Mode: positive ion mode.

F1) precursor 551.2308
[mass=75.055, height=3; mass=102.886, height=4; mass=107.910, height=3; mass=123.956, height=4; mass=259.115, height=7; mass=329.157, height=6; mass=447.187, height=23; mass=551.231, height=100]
No confident match or formula. Elutes at 1.7 min.

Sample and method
Source given for the study: environmental samples
Instrument: Q Exactive HF
Preparation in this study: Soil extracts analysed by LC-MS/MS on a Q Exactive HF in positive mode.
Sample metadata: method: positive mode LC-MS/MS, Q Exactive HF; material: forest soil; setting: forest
Title: Tuebingen Forest Soil Meta-Metabolome
Tags: Soil, Meta-Metabolome
